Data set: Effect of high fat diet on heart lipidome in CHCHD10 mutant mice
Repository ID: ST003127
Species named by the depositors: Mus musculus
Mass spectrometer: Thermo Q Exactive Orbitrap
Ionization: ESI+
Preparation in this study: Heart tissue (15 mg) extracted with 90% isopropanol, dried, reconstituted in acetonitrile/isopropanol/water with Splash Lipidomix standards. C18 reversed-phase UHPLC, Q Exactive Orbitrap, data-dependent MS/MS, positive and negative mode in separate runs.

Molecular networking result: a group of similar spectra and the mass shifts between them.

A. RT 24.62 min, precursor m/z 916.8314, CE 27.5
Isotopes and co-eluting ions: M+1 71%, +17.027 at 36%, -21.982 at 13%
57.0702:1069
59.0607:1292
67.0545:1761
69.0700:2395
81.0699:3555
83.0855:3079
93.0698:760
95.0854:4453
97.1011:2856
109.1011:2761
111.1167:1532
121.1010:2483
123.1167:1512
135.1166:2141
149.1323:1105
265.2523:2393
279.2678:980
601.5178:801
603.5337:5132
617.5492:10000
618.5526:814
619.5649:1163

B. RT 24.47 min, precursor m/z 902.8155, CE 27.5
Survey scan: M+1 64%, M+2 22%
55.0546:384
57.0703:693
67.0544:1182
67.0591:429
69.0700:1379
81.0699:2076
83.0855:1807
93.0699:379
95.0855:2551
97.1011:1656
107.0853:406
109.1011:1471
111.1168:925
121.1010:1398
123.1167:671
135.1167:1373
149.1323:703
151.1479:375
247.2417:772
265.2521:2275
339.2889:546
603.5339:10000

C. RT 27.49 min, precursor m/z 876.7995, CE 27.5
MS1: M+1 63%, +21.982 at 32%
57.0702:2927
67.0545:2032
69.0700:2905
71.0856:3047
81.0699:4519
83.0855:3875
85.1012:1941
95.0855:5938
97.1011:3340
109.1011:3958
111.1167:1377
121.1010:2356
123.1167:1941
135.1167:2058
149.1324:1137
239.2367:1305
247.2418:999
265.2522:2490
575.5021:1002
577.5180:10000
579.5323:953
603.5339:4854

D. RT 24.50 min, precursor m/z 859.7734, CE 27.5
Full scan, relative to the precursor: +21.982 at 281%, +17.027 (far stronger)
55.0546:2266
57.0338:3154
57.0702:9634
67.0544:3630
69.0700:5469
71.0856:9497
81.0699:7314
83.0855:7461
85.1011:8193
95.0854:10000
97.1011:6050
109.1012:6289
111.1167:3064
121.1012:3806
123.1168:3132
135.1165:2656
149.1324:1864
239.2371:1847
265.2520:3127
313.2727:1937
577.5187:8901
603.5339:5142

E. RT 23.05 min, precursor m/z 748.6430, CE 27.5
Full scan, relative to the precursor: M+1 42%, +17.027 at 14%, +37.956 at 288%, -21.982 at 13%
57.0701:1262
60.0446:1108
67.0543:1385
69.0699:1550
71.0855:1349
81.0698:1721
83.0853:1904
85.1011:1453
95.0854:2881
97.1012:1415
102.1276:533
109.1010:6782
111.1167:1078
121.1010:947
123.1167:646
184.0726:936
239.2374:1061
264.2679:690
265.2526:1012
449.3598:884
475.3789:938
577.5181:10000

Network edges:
A = C +C3H4 (40.0318)
A = B +CH2 (14.0158)
C = D +H3N (17.0261)
C = E +C9H20 (128.1566)

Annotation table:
A: Assigned ions: 617.5492 C40H73O4+, 603.5337 C39H71O4+, 95.0854 C7H11+, 81.0699 C6H9+. [M+NH4]+ of TG 55:3, C58H106O6 (rule-based lipid annotation).
C: Fragment formulas: 603.5339 C39H71O4+, 577.5180 C37H69O4+, 109.1011 C8H13+, 95.0855 C7H11+, 83.0855 C6H11+, 81.0699 C6H9+. Lipid: TG 52:2 (C55H102O6, [M+NH4]+).
B: Lipid: TG 54:3 (C57H104O6, [M+NH4]+).
D: C55H103O6+; most likely C55H102O6 as [M+H]+. No structure assigned.
E: The ion is C46H86NO6+.
